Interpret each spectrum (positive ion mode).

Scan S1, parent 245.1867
(86.0966 100) = C5H12N+, (245.1868 8) = C12H25N2O3+ (precursor), (69.0701 3)
-> The ion is C12H25N2O3+. Class: Carboxylic acids and derivatives. (p = 1.00). RT 6.4 min. CE 30.

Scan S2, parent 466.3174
(412.2855 100) = C26H38NO3+ loss of 3 H2O, (337.2534 50) = C24H33O+, (430.2961 48) = C26H40NO4+ loss of 2 H2O, (319.2431 28) = C24H31+, (76.0395 17) = C2H6NO2+, (227.1436 14) = C16H19O+, (209.1328 12) = C16H17+, (158.0816 12) = C7H12NO3+, (213.1644 9) = C16H21+, (159.1171 7) = C12H15+, (199.1485 7) = C15H19+, (225.1641 6) = C17H21+, (227.1793 5) = C17H23+, (211.1488 5) = C16H19+, (147.1172 5) = C11H15+, (241.1604 5), (355.2641 4) = C24H35O2+, (107.0858 4) = C8H11+, (229.1596 4) = C16H21O+, (161.1329 4) = C12H17+, (243.1758 4), (241.1944 4)
-> [M+H]+, C26H43NO6, OC1CC2CC(O)CCC2(C)C2CC(O)C3(C)C(C(C)CCC(=O)NCC(=O)O)CCC3C12, glycocholic acid [level 2]. Class: Lipids and lipid-like molecules > Steroids and steroid derivatives. RT 6.4 min. CE 30.

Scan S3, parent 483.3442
(412.2854 100) = C26H38NO3+ loss of H9NO3, (430.2964 48), (337.2528 35) = C24H33O+, (319.2415 16), (448.3058 13), (466.3177 10), (209.1335 10) = C16H17+, (227.1423 9), (162.1124 8), (158.0816 7) = C7H12NO3+, (197.1862 7), (76.0396 5) = C2H6NO2+, (213.1641 4) = C16H21+, (227.1814 4)
-> Tentative: glycocholic acid (C26H43NO6, [M+NH4]+), CC(CCC(=O)NCC(=O)O)C1CCC2C3C(O)CC4CC(O)CCC4(C)C3CC(O)C12C, or a close isomer. RT 6.4 min. CE 30.

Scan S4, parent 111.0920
(111.0919 100) = C6H11N2+ (precursor), (70.0653 21) = C4H8N+ loss of C2H3N, (83.0605 1) = C4H7N2+ loss of C2H4
-> The ion is C6H11N2+. (p = 1.00). RT 6.4 min. CE 30.

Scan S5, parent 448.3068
(412.2855 100) = C26H38NO3+ loss of 2 H2O, (337.2533 64) = C24H33O+, (430.2961 37) = C26H40NO4+ loss of H2O, (319.2428 36) = C24H31+, (76.0395 29) = C2H6NO2+, (227.1436 20) = C16H19O+, (209.1329 19) = C16H17+, (158.0816 18) = C7H12NO3+, (213.1644 16) = C16H21+, (199.1485 13) = C15H19+, (159.1174 12) = C12H15+, (211.1489 9) = C16H19+, (227.1803 9) = C17H23+, (225.1646 9) = C17H21+, (107.0858 8) = C8H11+, (229.1599 7) = C16H21O+, (147.1173 6) = C11H15+, (223.1483 6) = C17H19+, (243.1758 6), (185.1323 6) = C14H17+, (241.1594 6) = C17H21O+, (241.1953 5) = C18H25+
-> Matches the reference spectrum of glycocholic acid. Formula C26H43NO6, ion [M+H-H2O]+, structure CC(CCC(=O)NCC(=O)O)C1CCC2C3C(O)CC4CC(O)CCC4(C)C3CC(O)C12C. RT 6.4 min. CE 30.

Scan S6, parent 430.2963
(412.2854 100) = C26H38NO3+ loss of H2O, (337.2533 63) = C24H33O+ loss of C2H7NO3, (319.2429 36) = C24H31+, (430.2962 35) = C26H40NO4+ (precursor), (76.0395 28) = C2H6NO2+, (209.1331 20) = C16H17+, (227.1433 19) = C16H19O+, (158.0816 18) = C7H12NO3+, (213.1643 15) = C16H21+, (199.1486 13) = C15H19+, (159.1172 11) = C12H15+, (227.1799 10) = C17H23+, (211.1489 8) = C16H19+, (225.1644 8) = C17H21+, (107.0857 7) = C8H11+, (241.1591 7) = C17H21O+, (147.1171 7) = C11H15+, (185.1328 6) = C14H17+, (229.1595 6) = C16H21O+, (243.1753 6) = C17H23O+, (161.1329 6) = C12H17+, (241.1953 5) = C18H25+
-> The ion is C26H40NO4+. Class: Steroids and steroid derivatives. (p = 1.00). RT 6.4 min. CE 30.

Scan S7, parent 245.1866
(86.0966 100) = C5H12N+, (245.1866 9) = C12H25N2O3+ (precursor), (132.1024 3)
-> The ion is C12H25N2O3+. Class: Carboxylic acids and derivatives. (p = 1.00). RT 6.4 min. CE 30.

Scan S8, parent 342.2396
(229.1553 100) = C11H21N2O3+, (70.0653 67) = C4H8N+, (86.0966 35) = C5H12N+, (342.2394 25) = C17H32N3O4+ (precursor), (116.0709 19), (183.1496 17) = C10H19N2O+, (211.1441 14) = C11H19N2O2+, (199.1813 10), (227.1755 5)
-> diprotin A, C17H31N3O4, [M+H]+, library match (level 2). SMILES CCC(C)C(N)C(=O)N1CCCC1C(=O)NC(C(=O)O)C(C)CC Isomers are not excluded. Class: Organic acids and derivatives > Carboxylic acids and derivatives. RT 6.4 min. CE 30.

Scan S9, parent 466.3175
(412.2854 100) = C26H38NO3+ loss of 3 H2O, (337.2534 52) = C24H33O+, (430.2958 29) = C26H40NO4+ loss of 2 H2O, (319.2428 26) = C24H31+, (76.0395 16) = C2H6NO2+, (209.1330 15) = C16H17+, (227.1437 14) = C16H19O+, (158.0815 12) = C7H12NO3+, (213.1640 11) = C16H21+, (199.1492 7) = C15H19+, (227.1796 7) = C17H23+, (159.1175 6) = C12H15+, (225.1648 5) = C17H21+, (211.1486 5) = C16H19+, (107.0859 4) = C8H11+, (147.1174 4) = C11H15+, (241.1961 4) = C18H25+, (229.1592 4), (241.1594 4) = C17H21O+, (223.1482 4) = C17H19+, (145.1017 3) = C11H13+, (133.1014 3) = C10H13+
-> Neutral formula C26H43NO6 ([M+H]+); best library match glycocholic acid, SMILES CC(CCC(=O)NCC(=O)O)C1CCC2C3C(O)CC4CC(O)CCC4(C)C3CC(O)C12C. (Lipids and lipid-like molecules > Steroids and steroid derivatives). RT 6.5 min. CE 30.

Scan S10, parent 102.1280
(102.1280 100) = C6H16N+ (precursor), (60.0811 26) = C3H10N+ loss of C3H6, (84.0810 18), (74.0965 12) = C4H12N+ loss of C2H4, (58.0654 3) = C3H8N+ loss of C3H8, (74.0602 3), (85.0650 2), (57.0700 2) = C4H9+ loss of C2H7N, (56.0499 2), (58.8994 1)
-> The ion is C6H16N+. Class: Organonitrogen compounds. (p = 0.99). RT 6.5 min. CE 30.

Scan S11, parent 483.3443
(412.2857 100) = C26H38NO3+ loss of H9NO3, (465.2877 98), (430.2963 50) = C26H40NO4+ loss of 2 H2O + NH3, (337.2532 42) = C24H33O+, (126.0226 34), (319.2411 21), (340.2724 19), (448.3032 15), (322.2605 7) = C16H36NO5+, (209.1325 7) = C16H17+, (76.0395 6) = C2H6NO2+, (162.1127 6) = C7H16NO3+, (466.3204 6), (227.1432 6) = C16H19O+, (135.1169 6) = C10H15+, (147.1170 5) = C11H15+, (202.1685 5), (216.1832 5), (339.2679 5), (227.1811 4), (208.0657 4), (161.1315 4)
-> glycocholic acid, CC(CCC(=O)NCC(=O)O)C1CCC2C3C(O)CC4CC(O)CCC4(C)C3CC(O)C12C or a close isomer (C26H43NO6, [M+NH4]+). Class: Steroids and steroid derivatives. (p = 0.91). RT 6.5 min. CE 30.
Structure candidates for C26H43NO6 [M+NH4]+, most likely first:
  glycohyocholic acid, CC(CCC(=O)NCC(=O)O)C1CCC2C3C(O)C(O)C4CC(O)CCC4(C)C3CCC12C: 5%
  glycocholic acid, CC(CCC(=O)NCC(=O)O)C1CCC2C3C(O)CC4CC(O)CCC4(C)C3CC(O)C12C: 5%
  CC(CCC(=O)NCC(=O)O)C1CCC2C3(O)CCC4CC(O)CCC4(C)C3CC(O)C12C: 4%
  other: 86%

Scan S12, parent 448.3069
(412.2854 100) = C26H38NO3+ loss of 2 H2O, (337.2531 63) = C24H33O+, (319.2430 30) = C24H31+, (76.0395 22) = C2H6NO2+, (430.2968 19) = C26H40NO4+ loss of H2O, (209.1333 18) = C16H17+, (158.0817 15) = C7H12NO3+, (227.1437 14) = C16H19O+, (213.1644 13) = C16H21+, (199.1488 10) = C15H19+, (159.1172 7) = C12H15+, (227.1797 6) = C17H23+, (241.1954 5) = C18H25+, (211.1489 5) = C16H19+, (107.0859 5) = C8H11+, (185.1334 5) = C14H17+, (225.1646 5) = C17H21+, (241.1591 4) = C17H21O+, (133.1019 4) = C10H13+, (119.0857 4) = C9H11+, (295.2431 4) = C22H31+, (147.1173 4) = C11H15+
-> C26H43NO6, seen as [M+H-H2O]+. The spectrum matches glycocholic acid, CC(CCC(=O)NCC(=O)O)C1CCC2C3C(O)CC4CC(O)CCC4(C)C3CC(O)C12C (MSI level 2). RT 6.5 min. CE 30.

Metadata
Organism or sample type: Homo sapiens
Acquired on: Thermo Q Exactive Plus Orbitrap
This injection: method: HILIC, positive mode; material: jejunum lumen supernatant; time: time point 13; factor: Time point 13
Title: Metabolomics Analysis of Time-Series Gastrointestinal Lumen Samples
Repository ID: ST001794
